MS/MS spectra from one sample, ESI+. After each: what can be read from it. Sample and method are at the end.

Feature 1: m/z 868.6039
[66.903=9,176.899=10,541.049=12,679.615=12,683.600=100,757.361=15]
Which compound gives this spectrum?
Composition C46H88NNaO10P+; not identified further. Another ion of the same compound would help confirm this.
Peak formulas, by exact mass: 683.600 C45H79O4+

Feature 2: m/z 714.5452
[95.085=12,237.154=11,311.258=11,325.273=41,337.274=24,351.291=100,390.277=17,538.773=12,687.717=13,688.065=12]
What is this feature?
Composition C40H77NO7P+; not identified further.
Peak formulas, by exact mass: 390.277 C20H41NO4P+ | 351.291 C22H39O3+ | 337.274 C21H37O3+ | 325.273 C20H37O3+ | 311.258 C19H35O3+ | 95.085 C7H11+

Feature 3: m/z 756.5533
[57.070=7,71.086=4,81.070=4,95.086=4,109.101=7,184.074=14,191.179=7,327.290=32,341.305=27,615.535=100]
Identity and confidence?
Composition C42H79NO8P+; not identified further. Likely class: Glycerophospholipids.
Peak formulas, by exact mass: 615.535 C40H71O4+ | 341.305 C21H41O3+ | 327.290 C20H39O3+ | 191.179 C14H23+ | 184.074 C5H15NO4P+ | 109.101 C8H13+ | 95.086 C7H11+ | 81.070 C6H9+ | 71.086 C5H11+ | 57.070 C4H9+

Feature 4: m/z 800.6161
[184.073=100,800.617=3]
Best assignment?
C45H87NO8P+; most likely C45H86NO8P as [M+H]+. No structure assigned. Likely class: Glycerophospholipids.
Peak formulas, by exact mass: 800.617 C45H87NO8P+ (precursor) | 184.073 C5H15NO4P+

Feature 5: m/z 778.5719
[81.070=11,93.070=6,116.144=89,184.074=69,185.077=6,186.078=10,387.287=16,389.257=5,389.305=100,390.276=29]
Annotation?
The ion is best explained as C45H81NO7P+.
Peak formulas, by exact mass: 390.276 C20H41NO4P+ | 389.305 C25H41O3+ | 184.074 C5H15NO4P+ | 116.144 C7H18N+ | 93.070 C7H9+ | 81.070 C6H9+

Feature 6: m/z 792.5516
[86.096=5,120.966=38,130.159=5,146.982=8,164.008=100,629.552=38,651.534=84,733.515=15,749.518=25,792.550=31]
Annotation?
C43H80NNaO8P+; most likely C43H80NO8P as [M+Na]+. No structure assigned. Likely class: Glycerophospholipids.
Peak formulas, by exact mass: 792.550 C43H80NNaO8P+ (precursor) | 164.008 C2H8NNaO4P+ | 146.982 C2H5NaO4P+ | 130.159 C8H20N+ | 86.096 C5H12N+

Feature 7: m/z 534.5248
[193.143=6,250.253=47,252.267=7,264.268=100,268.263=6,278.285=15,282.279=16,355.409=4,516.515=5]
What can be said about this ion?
ceramide; Cer 35:1;O2; C35H69NO3; [M+H-H2O]+.
Peak formulas, by exact mass: 516.515 C35H66NO+ | 282.279 C18H36NO+ | 278.285 C19H36N+ | 268.263 C17H34NO+ | 264.268 C18H34N+ | 250.253 C17H32N+

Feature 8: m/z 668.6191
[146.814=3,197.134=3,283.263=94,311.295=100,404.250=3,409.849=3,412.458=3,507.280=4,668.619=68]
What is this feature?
Composition C41H82NO5+; not identified further.
Peak formulas, by exact mass: 668.619 C41H82NO5+ (precursor) | 311.295 C20H39O2+ | 283.263 C18H35O2+

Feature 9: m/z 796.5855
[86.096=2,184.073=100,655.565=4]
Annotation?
C45H83NO8P+; most likely C45H82NO8P as [M+H]+. No structure assigned.
Peak formulas, by exact mass: 184.073 C5H15NO4P+

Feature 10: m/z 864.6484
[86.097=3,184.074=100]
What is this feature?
C50H91NO8P+; most likely C50H90NO8P as [M+H]+. No structure assigned. Likely class: Glycerophospholipids.
Peak formulas, by exact mass: 184.074 C5H15NO4P+

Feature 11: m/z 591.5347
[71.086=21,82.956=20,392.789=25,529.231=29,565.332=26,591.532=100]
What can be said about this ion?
No annotation.

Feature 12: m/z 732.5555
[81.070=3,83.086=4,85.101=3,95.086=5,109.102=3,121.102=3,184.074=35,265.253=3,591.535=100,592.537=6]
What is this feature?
Composition C40H79NO8P+; not identified further. Likely class: Glycerophospholipids.
Peak formulas, by exact mass: 591.535 C38H71O4+ | 184.074 C5H15NO4P+ | 95.086 C7H11+ | 83.086 C6H11+

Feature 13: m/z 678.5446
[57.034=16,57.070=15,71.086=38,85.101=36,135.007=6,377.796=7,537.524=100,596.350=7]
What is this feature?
Composition C37H77NO7P+; not identified further.
Peak formulas, by exact mass: 537.524 C35H69O3+ | 85.101 C6H13+ | 71.086 C5H11+ | 57.070 C4H9+ | 57.034 C3H5O+

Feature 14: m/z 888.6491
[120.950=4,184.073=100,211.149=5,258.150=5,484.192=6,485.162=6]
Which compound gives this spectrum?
phosphatidylcholine; PC 44:7; C52H90NO8P; [M+H]+.
Peak formulas, by exact mass: 258.150 C16H20NO2+ | 211.149 C16H19+ | 184.073 C5H15NO4P+

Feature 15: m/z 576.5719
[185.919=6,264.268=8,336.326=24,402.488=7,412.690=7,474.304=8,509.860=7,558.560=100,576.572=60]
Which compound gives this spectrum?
Composition C38H74NO2+; not identified further.
Peak formulas, by exact mass: 576.572 C38H74NO2+ (precursor) | 558.560 C38H72NO+ | 336.326 C22H42NO+ | 264.268 C18H34N+

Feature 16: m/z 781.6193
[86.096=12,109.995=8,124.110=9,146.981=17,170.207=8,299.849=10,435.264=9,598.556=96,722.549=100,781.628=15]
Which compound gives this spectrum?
C43H87N2NaO6P+; most likely C43H87N2O6P as [M+Na]+. No structure assigned.
Peak formulas, by exact mass: 781.628 C43H87N2NaO6P+ (precursor) | 722.549 C40H78NNaO6P+ | 435.264 C20H40N2O6P+ | 124.110 C6H15NNa+ | 86.096 C5H12N+

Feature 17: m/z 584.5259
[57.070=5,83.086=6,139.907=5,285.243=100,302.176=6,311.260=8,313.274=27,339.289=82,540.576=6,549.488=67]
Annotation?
Level 3: DG 14:0_18:1 | C35H66O5 | [M+NH4]+.
Peak formulas, by exact mass: 549.488 C35H65O4+ | 339.289 C21H39O3+ | 313.274 C19H37O3+ | 285.243 C17H33O3+ | 83.086 C6H11+ | 57.070 C4H9+

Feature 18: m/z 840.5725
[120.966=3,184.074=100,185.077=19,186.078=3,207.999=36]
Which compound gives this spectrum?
Composition C44H84NNaO10P+; not identified further. Another ion of the same compound would help confirm this.
Peak formulas, by exact mass: 207.999 C3H8NNaO6P+

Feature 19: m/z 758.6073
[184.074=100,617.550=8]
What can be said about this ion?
C43H85NO7P+; most likely C43H84NO7P as [M+H]+. No structure assigned. Likely class: Glycerophospholipids.
Peak formulas, by exact mass: 617.550 C40H73O4+ | 184.074 C5H15NO4P+

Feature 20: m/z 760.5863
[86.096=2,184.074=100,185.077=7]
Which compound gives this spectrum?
[M+H]+ of PC 34:1, C42H82NO8P.
Peak formulas, by exact mass: 184.074 C5H15NO4P+

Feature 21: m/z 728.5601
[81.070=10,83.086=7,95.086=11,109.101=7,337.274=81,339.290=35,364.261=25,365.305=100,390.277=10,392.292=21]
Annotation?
C41H79NO7P+; most likely C41H78NO7P as [M+H]+. No structure assigned. Likely class: Glycerophospholipids.
Peak formulas, by exact mass: 392.292 C20H43NO4P+ | 390.277 C20H41NO4P+ | 365.305 C23H41O3+ | 364.261 C18H39NO4P+ | 339.290 C21H39O3+ | 337.274 C21H37O3+ | 109.101 C8H13+ | 95.086 C7H11+ | 83.086 C6H11+ | 81.070 C6H9+

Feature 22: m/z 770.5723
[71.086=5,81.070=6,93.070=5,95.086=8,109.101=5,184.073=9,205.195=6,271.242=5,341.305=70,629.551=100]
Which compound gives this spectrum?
Composition C43H81NO8P+; not identified further. Likely class: Glycerophospholipids.
Peak formulas, by exact mass: 629.551 C41H73O4+ | 341.305 C21H41O3+ | 271.242 C20H31+ | 205.195 C15H25+ | 184.073 C5H15NO4P+ | 109.101 C8H13+ | 95.086 C7H11+ | 93.070 C7H9+ | 81.070 C6H9+ | 71.086 C5H11+

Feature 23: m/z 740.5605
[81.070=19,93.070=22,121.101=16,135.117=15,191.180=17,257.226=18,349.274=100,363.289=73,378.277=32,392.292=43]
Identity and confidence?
Composition C42H79NO7P+; not identified further. Likely class: Glycerophospholipids.
Peak formulas, by exact mass: 392.292 C20H43NO4P+ | 378.277 C19H41NO4P+ | 363.289 C23H39O3+ | 349.274 C22H37O3+ | 257.226 C19H29+ | 191.180 C14H23+ | 135.117 C10H15+ | 121.101 C9H13+ | 93.070 C7H9+ | 81.070 C6H9+

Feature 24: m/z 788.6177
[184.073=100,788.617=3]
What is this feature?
C44H87NO8P+; most likely C44H86NO8P as [M+H]+. No structure assigned. Likely class: Glycerophospholipids.
Peak formulas, by exact mass: 788.617 C44H87NO8P+ (precursor) | 184.073 C5H15NO4P+

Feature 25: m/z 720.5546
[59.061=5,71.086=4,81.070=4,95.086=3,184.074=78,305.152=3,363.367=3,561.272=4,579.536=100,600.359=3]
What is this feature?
Composition C39H79NO8P+; not identified further.
Peak formulas, by exact mass: 579.536 C37H71O4+ | 184.074 C5H15NO4P+ | 81.070 C6H9+

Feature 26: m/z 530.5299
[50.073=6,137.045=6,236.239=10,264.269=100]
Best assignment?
Composition C36H68NO+; not identified further.
Peak formulas, by exact mass: 264.269 C18H34N+

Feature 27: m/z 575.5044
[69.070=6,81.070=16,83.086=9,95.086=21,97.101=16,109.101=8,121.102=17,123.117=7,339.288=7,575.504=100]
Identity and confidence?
Composition C37H67O4+; not identified further.
Peak formulas, by exact mass: 575.504 C37H67O4+ (precursor) | 123.117 C9H15+ | 121.102 C9H13+ | 109.101 C8H13+ | 97.101 C7H13+ | 95.086 C7H11+ | 83.086 C6H11+ | 81.070 C6H9+ | 69.070 C5H9+

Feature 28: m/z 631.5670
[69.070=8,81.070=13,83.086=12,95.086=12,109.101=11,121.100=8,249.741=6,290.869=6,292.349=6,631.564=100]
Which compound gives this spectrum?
C41H75O4+; most likely C41H76O5 as [M+H-H2O]+. No structure assigned. Likely class: Glycerolipids.
Peak formulas, by exact mass: 631.564 C41H75O4+ (precursor) | 121.100 C9H13+ | 109.101 C8H13+ | 95.086 C7H11+ | 83.086 C6H11+ | 81.070 C6H9+ | 69.070 C5H9+

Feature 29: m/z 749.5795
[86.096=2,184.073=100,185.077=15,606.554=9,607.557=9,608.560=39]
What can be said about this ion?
Not annotated.

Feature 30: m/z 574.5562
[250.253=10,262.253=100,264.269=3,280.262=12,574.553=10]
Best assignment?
C38H72NO2+; most likely C38H73NO3 as [M+H-H2O]+. No structure assigned. Likely class: Fatty Acyls.
Peak formulas, by exact mass: 574.553 C38H72NO2+ (precursor) | 262.253 C18H32N+ | 250.253 C17H32N+

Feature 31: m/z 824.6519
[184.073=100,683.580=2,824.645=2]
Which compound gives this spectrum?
C48H91NO7P+; most likely C48H90NO7P as [M+H]+. No structure assigned. Likely class: Glycerophospholipids.
Peak formulas, by exact mass: 824.645 C48H91NO7P+ (precursor) | 184.073 C5H15NO4P+

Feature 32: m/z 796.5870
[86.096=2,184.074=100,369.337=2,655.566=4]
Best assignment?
Composition C45H83NO8P+; not identified further. Likely class: Glycerophospholipids.
Peak formulas, by exact mass: 655.566 C43H75O4+ | 184.074 C5H15NO4P+

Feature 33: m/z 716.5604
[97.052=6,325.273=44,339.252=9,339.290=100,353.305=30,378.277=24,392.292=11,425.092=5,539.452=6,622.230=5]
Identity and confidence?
C40H79NO7P+; most likely C40H78NO7P as [M+H]+. No structure assigned. Likely class: Glycerophospholipids.
Peak formulas, by exact mass: 392.292 C20H43NO4P+ | 378.277 C19H41NO4P+ | 353.305 C22H41O3+ | 339.290 C21H39O3+ | 325.273 C20H37O3+

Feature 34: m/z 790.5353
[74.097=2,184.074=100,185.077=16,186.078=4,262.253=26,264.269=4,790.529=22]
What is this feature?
Composition C45H77NO8P+; not identified further. Likely class: Glycerophospholipids.
Peak formulas, by exact mass: 262.253 C18H32N+ | 184.074 C5H15NO4P+

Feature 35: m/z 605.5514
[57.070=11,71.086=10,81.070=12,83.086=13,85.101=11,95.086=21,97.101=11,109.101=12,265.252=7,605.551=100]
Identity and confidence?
C39H73O4+; most likely C39H74O5 as [M+H-H2O]+. No structure assigned.
Peak formulas, by exact mass: 605.551 C39H73O4+ (precursor) | 265.252 C18H33O+ | 109.101 C8H13+ | 97.101 C7H13+ | 95.086 C7H11+ | 85.101 C6H13+ | 83.086 C6H11+ | 81.070 C6H9+ | 71.086 C5H11+ | 57.070 C4H9+

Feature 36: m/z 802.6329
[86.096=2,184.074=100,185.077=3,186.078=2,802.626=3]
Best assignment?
C45H89NO8P+; most likely C45H88NO8P as [M+H]+. No structure assigned. Likely class: Glycerophospholipids.
Peak formulas, by exact mass: 802.626 C45H89NO8P+ (precursor) | 184.074 C5H15NO4P+

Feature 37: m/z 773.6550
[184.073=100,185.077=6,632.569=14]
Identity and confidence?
[M+H]+ of SM 39:1;O2, C44H89N2O6P.
Peak formulas, by exact mass: 184.073 C5H15NO4P+

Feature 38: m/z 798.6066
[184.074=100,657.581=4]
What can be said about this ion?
Tentative composition C45H85NO8P+.
Peak formulas, by exact mass: 184.074 C5H15NO4P+

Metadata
Source: Homo sapiens
MS platform: Thermo Q Exactive Orbitrap
Preparation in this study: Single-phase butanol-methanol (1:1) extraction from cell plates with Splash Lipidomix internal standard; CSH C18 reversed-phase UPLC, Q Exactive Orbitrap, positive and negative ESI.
Extract: butanol-methanol (1:1)
Strain: LNCaP AI
Material: LNCaP AI cells
Method: positive polarity, reversed-phase C18
Sample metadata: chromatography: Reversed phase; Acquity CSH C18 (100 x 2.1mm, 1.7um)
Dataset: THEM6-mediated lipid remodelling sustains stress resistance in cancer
